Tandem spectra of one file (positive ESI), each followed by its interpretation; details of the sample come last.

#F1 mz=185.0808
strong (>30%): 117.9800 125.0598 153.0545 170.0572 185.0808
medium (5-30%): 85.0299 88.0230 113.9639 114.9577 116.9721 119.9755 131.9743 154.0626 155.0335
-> Main product ions: 155.0335 C7H7O4+, 153.0545 C8H9O3+, 125.0598 C7H9O2+. C9H13O4+; most likely C9H12O4 as [M+H]+. No structure assigned. Class: Phenols. tR 0.0 min.

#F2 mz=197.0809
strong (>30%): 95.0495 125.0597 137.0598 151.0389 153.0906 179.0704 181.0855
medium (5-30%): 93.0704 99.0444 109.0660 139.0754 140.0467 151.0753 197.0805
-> Fragments: 151.0389 C8H7O3+, 137.0598 C8H9O2+, 125.0597 C7H9O2+. C10H13O4+; most likely C10H12O4 as [M+H]+. No structure assigned. tR 0.1 min.

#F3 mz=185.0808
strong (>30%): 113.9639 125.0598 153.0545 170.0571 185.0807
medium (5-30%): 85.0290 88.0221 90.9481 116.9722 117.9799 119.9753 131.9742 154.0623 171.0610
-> Fragment formulas: 153.0545 C8H9O3+, 125.0598 C7H9O2+, 85.0290 C4H5O2+. C9H13O4+; most likely C9H12O4 as [M+H]+. No structure assigned. tR 0.1 min.
Possible structures for C9H12O4 [M+H]+ (probability): 11% 3,4,5-Trimethoxyphenol, COc1cc(O)cc(OC)c1OC; 6% 2,4,5-trimethoxyphenol, COc1cc(OC)c(OC)cc1O; 4% ubiquinol-0, COc1c(O)cc(C)c(O)c1OC; 79% other

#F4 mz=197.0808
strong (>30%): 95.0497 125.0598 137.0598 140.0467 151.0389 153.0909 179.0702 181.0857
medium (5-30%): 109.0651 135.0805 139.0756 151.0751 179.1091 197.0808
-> Main product ions: 179.0702 C10H11O3+, 151.0389 C8H7O3+, 139.0756 C8H11O2+, 137.0598 C8H9O2+, 125.0598 C7H9O2+, 95.0497 C6H7O+. C10H13O4+; most likely C10H12O4 as [M+H]+. No structure assigned. tR 0.2 min.
Possible structures for C10H12O4 [M+H]+ (probability): 7% Cantharidin, CC12C(=O)OC(=O)C1(C)C1CCC2O1; 5% Ethyl vanillate, CCOC(=O)c1ccc(O)c(OC)c1; 3% beta-Hydroxypropiovanillone, COc1cc(C(=O)CCO)ccc1O; 85% other

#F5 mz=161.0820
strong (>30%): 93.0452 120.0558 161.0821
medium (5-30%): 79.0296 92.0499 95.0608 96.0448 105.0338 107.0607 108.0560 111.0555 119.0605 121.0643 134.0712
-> Fragments: 120.0558 C6H6N3+, 93.0452 C5H5N2+. Ion formula C8H9N4+; adduct and structure open. tR 0.2 min.

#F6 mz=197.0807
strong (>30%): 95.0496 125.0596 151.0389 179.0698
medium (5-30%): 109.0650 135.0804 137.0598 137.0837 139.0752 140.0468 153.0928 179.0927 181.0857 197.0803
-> Assigned ions: 179.0698 C10H11O3+, 151.0389 C8H7O3+, 125.0596 C7H9O2+, 95.0496 C6H7O+. C10H13O4+; most likely C10H12O4 as [M+H]+. No structure assigned. tR 0.3 min.

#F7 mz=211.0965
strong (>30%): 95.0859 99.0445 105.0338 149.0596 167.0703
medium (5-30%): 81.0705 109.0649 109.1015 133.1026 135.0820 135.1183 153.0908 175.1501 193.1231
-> Main product ions: 149.0596 C9H9O2+, 105.0338 C7H5O+, 99.0445 C5H7O2+, 95.0859 C7H11+. C11H15O4+; most likely C11H14O4 as [M+H]+. No structure assigned. Class: Benzene and substituted derivatives. tR 0.3 min.
Possible structures for C11H14O4 [M+H]+ (probability): 31% 2-(2-Hydroxyethoxy)ethyl benzoate, O=C(OCCOCCO)c1ccccc1; 69% other

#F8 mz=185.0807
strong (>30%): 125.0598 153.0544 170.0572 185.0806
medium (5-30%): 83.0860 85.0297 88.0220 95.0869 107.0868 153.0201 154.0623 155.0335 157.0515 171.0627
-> Assigned ions: 153.0544 C8H9O3+, 125.0598 C7H9O2+. C9H13O4+; most likely C9H12O4 as [M+H]+. No structure assigned. Class: Phenols. tR 0.3 min.

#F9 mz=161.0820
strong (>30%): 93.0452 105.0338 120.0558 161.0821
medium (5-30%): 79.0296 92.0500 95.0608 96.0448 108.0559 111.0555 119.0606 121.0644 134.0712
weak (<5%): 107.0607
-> Fragment formulas: 120.0558 C6H6N3+, 119.0606 C7H7N2+, 93.0452 C5H5N2+. Ion formula C8H9N4+; adduct and structure open. tR 0.4 min.

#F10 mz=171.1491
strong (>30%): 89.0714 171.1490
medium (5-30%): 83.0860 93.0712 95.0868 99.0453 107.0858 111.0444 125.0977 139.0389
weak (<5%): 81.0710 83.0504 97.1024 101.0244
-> Main product ions: 107.0858 C8H11+, 89.0714 C3H9N2O+, 83.0860 C6H11+, 81.0710 C6H9+. C9H19N2O+; most likely C9H18N2O as [M+H]+. No structure assigned. tR 0.5 min.
Possible structures for C9H18N2O [M+H]+ (probability): 25% 3-Cyclohexyl-1,1-dimethylurea, CN(C)C(=O)NC1CCCCC1; 5% 1-Cyclohexyl-3-ethylurea, CCNC(=O)NC1CCCCC1; 70% other

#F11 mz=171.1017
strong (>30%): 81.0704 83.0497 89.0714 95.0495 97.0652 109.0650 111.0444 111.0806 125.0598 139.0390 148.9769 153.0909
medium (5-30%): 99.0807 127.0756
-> Fragments: 111.0806 C7H11O+, 95.0495 C6H7O+. Ion formula C9H15O3+; adduct and structure open. tR 0.6 min.

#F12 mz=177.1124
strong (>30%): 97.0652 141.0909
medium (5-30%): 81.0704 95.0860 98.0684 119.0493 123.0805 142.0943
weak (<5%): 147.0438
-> Peaks explained: 141.0909 C8H13O2+, 97.0652 C6H9O+, 81.0704 C6H9+. C8H17O4+; most likely C8H16O4 as [M+H]+. No structure assigned. tR 0.6 min.
Possible structures for C8H16O4 [M+H]+ (probability): 18% CC(O)C1(O)CCC(O)OC1C (in silico); 4% 2,3-Dihydropyrenophorolic acid, CC(O)CCC(O)CCC(=O)O; 78% other

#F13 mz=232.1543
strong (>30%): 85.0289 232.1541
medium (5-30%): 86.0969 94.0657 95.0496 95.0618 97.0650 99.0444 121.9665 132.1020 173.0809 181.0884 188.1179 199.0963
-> Main product ions: 173.0809 C8H13O4+, 99.0444 C5H7O2+, 86.0969 C5H12N+, 85.0289 C4H5O2+. Ion formula C11H22NO4+; adduct and structure open. tR 0.7 min.

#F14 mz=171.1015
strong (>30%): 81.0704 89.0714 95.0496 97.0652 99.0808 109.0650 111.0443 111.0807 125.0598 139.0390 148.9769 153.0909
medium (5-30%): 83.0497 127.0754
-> Peaks explained: 111.0807 C7H11O+, 111.0443 C6H7O2+, 95.0496 C6H7O+. Ion formula C9H15O3+; adduct and structure open. tR 0.7 min.

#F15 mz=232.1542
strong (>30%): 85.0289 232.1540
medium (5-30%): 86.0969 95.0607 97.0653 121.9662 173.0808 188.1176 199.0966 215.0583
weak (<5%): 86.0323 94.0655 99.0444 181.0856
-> Peaks explained: 173.0808 C8H13O4+, 85.0289 C4H5O2+. [M+H]+ of CAR 4:0, C11H21NO4 (rule-based lipid annotation). Branching and the place of the chain on the backbone are not determined. tR 0.8 min.

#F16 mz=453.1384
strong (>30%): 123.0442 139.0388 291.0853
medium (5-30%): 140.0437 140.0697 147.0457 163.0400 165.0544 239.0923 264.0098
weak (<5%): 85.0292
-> Fragments: 291.0853 C15H15O6+, 165.0544 C9H9O3+, 139.0388 C7H7O3+, 123.0442 C7H7O2+. C21H25O11+; most likely C21H24O11 as [M+H]+. No structure assigned. Class: Flavonoids. tR 0.8 min.
Possible structures for C21H24O11 [M+H]+ (probability): 50% Catechin 7-O-glucopyranoside, OCC1OC(Oc2cc(O)c3c(c2)OC(c2ccc(O)c(O)c2)C(O)C3)C(O)C(O)C1O; 17% Catechin-5-O-glucoside, OCC1OC(Oc2cc(O)cc3c2CC(O)C(c2ccc(O)c(O)c2)O3)C(O)C(O)C1O; 7% Catechin 4'-O-glucopyranoside, OCC1OC(Oc2ccc(C3Oc4cc(O)cc(O)c4CC3O)cc2O)C(O)C(O)C1O; 5% Catechin 3'-glucoside, OCC1OC(Oc2cc(C3Oc4cc(O)cc(O)c4CC3O)ccc2O)C(O)C(O)C1O; 21% other

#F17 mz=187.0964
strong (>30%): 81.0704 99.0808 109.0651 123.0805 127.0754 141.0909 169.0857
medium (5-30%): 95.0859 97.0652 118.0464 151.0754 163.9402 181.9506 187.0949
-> Main product ions: 141.0909 C8H13O2+, 99.0808 C6H11O+, 81.0704 C6H9+. C9H15O4+; most likely C9H14O4 as [M+H]+. No structure assigned. tR 0.8 min.

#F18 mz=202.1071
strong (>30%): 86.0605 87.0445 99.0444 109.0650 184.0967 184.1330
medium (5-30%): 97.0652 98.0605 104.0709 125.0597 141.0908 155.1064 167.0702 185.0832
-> Assigned ions: 99.0444 C5H7O2+, 86.0605 C4H8NO+. Ion formula C9H16NO4+; adduct and structure open. May be an in-source fragment. tR 0.8 min.

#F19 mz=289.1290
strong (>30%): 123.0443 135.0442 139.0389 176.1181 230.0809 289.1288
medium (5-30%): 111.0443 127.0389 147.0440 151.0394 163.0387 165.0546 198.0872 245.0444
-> Assigned ions: 139.0389 C7H7O3+, 123.0443 C7H7O2+. C14H17N4O3+; most likely C14H16N4O3 as [M+H]+. No structure assigned. tR 0.8 min.

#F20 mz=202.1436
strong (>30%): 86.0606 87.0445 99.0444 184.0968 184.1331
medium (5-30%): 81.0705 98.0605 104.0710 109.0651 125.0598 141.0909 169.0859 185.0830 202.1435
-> Fragment formulas: 184.1331 C10H18NO2+, 99.0444 C5H7O2+, 86.0606 C4H8NO+. C10H20NO3+; most likely C10H19NO3 as [M+H]+. No structure assigned. tR 0.8 min.

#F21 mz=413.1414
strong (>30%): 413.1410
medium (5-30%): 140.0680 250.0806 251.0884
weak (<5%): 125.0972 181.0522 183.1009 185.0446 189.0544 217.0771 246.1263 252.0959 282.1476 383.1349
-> Fragment formulas: 251.0884 C11H16NaO5+, 189.0544 C11H9O3+. C17H26NaO10+; most likely C17H26O10 as [M+Na]+. No structure assigned. tR 0.9 min.
Possible structures for C17H26O10 [M+Na]+ (probability): 48% COc1cc(CC(O)CO)cc(OC)c1OC1OC(CO)C(O)C(O)C1O; 52% other

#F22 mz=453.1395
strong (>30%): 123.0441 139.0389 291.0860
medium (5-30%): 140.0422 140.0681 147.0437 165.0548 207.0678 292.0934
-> Assigned ions: 139.0389 C7H7O3+, 123.0441 C7H7O2+. C21H25O11+; most likely C21H24O11 as [M+H]+. No structure assigned. Class: Flavonoids. tR 0.9 min.
Possible structures for C21H24O11 [M+H]+ (probability): 50% Catechin 7-O-glucopyranoside, OCC1OC(Oc2cc(O)c3c(c2)OC(c2ccc(O)c(O)c2)C(O)C3)C(O)C(O)C1O; 17% Catechin-5-O-glucoside, OCC1OC(Oc2cc(O)cc3c2CC(O)C(c2ccc(O)c(O)c2)O3)C(O)C(O)C1O; 7% Catechin 4'-O-glucopyranoside, OCC1OC(Oc2ccc(C3Oc4cc(O)cc(O)c4CC3O)cc2O)C(O)C(O)C1O; 5% Catechin 3'-glucoside, OCC1OC(Oc2cc(C3Oc4cc(O)cc(O)c4CC3O)ccc2O)C(O)C(O)C1O; 21% other

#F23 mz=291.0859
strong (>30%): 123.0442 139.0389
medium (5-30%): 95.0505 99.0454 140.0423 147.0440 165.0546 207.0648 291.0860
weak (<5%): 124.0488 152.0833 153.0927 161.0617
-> Fragments: 139.0389 C7H7O3+, 123.0442 C7H7O2+. [M+H]+, C15H14O6, c1(O)ccc(C2Oc3cc(O)cc(O)c3CC2O)cc1O, epicatechin [level 2] The isomer 3`,4,4`,5,7-Pentahydroxyflavan (Oc1cc(O)c2c(c1)OC(c1ccc(O)c(O)c1)CC2O) fits about as well. Compound class: Phenylpropanoids and polyketides / Flavonoids. Possibly an in-source product of F22. tR 0.9 min.

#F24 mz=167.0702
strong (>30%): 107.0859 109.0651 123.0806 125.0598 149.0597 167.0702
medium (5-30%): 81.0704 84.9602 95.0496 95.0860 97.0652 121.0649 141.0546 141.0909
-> Fragment formulas: 149.0597 C9H9O2+, 125.0598 C7H9O2+, 109.0651 C7H9O+, 97.0652 C6H9O+, 95.0860 C7H11+, 81.0704 C6H9+. Formula only (level 4): ion C9H11O3+; adduct uncertain. tR 0.9 min.

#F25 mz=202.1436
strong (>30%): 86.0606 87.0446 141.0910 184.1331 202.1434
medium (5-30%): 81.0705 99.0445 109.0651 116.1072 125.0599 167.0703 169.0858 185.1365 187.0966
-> Fragment formulas: 184.1331 C10H18NO2+, 86.0606 C4H8NO+. C10H20NO3+; most likely C10H19NO3 as [M+H]+. No structure assigned. tR 0.9 min.

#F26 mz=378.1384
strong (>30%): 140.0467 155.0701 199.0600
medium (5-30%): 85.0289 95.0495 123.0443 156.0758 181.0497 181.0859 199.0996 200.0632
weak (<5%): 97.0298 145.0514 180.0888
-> Peaks explained: 199.0600 C9H11O5+, 181.0859 C10H13O3+, 155.0701 C8H11O3+, 123.0443 C7H7O2+. [M+NH4]+ of C15H20O10: Glucosyringic acid, COc1cc(C(=O)O)cc(OC)c1OC1OC(CO)C(O)C(O)C1O, or an isomer much like it. Class: Tannins. tR 1.0 min.
Possible structures for C15H20O10 [M+NH4]+ (probability): 40% Glucosyringic acid, COc1cc(C(=O)O)cc(OC)c1OC1OC(CO)C(O)C(O)C1O; 12% Benzoic acid + 1O, 2MeO, O-Hex, COc1cc(C(=O)OC2OC(CO)C(O)C(O)C2O)cc(OC)c1O; 48% other

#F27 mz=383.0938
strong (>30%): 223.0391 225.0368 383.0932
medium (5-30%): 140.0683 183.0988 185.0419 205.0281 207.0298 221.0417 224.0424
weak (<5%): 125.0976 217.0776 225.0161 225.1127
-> Main product ions: 225.1127 C12H17O4+, 225.0368 C8H10NaO6+, 221.0417 C9H10NaO5+, 207.0298 C10H7O5+, 185.0419 C6H10NaO5+, 183.0988 C8H16NaO3+. C15H20NaO10+; most likely C15H20O10 as [M+Na]+. No structure assigned. tR 1.0 min.

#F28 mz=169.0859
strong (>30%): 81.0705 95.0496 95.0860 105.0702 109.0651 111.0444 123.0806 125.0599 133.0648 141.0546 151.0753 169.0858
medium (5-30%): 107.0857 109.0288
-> Fragment formulas: 151.0753 C9H11O2+, 141.0546 C7H9O3+, 125.0599 C7H9O2+, 109.0651 C7H9O+. Ion formula C9H13O3+; adduct and structure open. tR 1.1 min.

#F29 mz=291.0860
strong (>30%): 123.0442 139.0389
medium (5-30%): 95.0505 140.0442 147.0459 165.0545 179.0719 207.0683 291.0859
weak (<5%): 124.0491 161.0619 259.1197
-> Peaks explained: 165.0545 C9H9O3+, 139.0389 C7H7O3+, 123.0442 C7H7O2+. C15H14O6, seen as [M+H]+. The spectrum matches epicatechin, c1c(C2Oc3cc(O)cc(O)c3CC2O)ccc(O)c1O (MSI level 2). Alternative with the same formula: 3`,4,4`,5,7-Pentahydroxyflavan (Oc1cc(O)c2c(c1)OC(c1ccc(O)c(O)c1)CC2O). (Phenylpropanoids and polyketides > Flavonoids). tR 1.1 min.

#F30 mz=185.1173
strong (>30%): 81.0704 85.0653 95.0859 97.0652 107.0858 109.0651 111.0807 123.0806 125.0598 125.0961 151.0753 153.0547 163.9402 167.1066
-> Fragments: 109.0651 C7H9O+, 107.0858 C8H11+. Ion formula C10H17O3+; adduct and structure open. tR 1.2 min.

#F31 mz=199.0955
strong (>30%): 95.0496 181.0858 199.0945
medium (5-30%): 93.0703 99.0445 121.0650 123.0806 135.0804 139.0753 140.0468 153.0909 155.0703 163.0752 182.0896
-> Assigned ions: 181.0858 C10H13O3+, 95.0496 C6H7O+, 93.0703 C7H9+. Ion formula C10H15O4+; adduct and structure open. tR 1.2 min.

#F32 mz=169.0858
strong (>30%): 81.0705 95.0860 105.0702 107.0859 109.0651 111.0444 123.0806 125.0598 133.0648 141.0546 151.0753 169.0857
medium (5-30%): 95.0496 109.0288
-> Main product ions: 151.0753 C9H11O2+, 141.0546 C7H9O3+, 109.0651 C7H9O+. Ion formula C9H13O3+; adduct and structure open. tR 1.2 min.

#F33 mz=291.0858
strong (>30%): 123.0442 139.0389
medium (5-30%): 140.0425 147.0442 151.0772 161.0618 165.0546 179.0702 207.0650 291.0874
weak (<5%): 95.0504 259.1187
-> Main product ions: 207.0650 C11H11O4+, 179.0702 C10H11O3+, 165.0546 C9H9O3+, 147.0442 C9H7O2+, 139.0389 C7H7O3+, 123.0442 C7H7O2+. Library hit: epicatechin; C15H14O6; [M+H]+; Oc1cc(O)c2c(c1)OC(c1ccc(O)c(O)c1)C(O)C2. The spectrum does not separate it from 3`,4,4`,5,7-Pentahydroxyflavan (Oc1cc(O)c2c(c1)OC(c1ccc(O)c(O)c1)CC2O). Belongs to Phenylpropanoids and polyketides > Flavonoids. tR 1.2 min.

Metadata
Source given for the study: drinking fountain
MS platform: Q Exactive
Preparation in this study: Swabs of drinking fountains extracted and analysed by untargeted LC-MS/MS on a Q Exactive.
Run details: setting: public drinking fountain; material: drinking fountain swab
Title: Wide MS Course Human Habitat Group 5
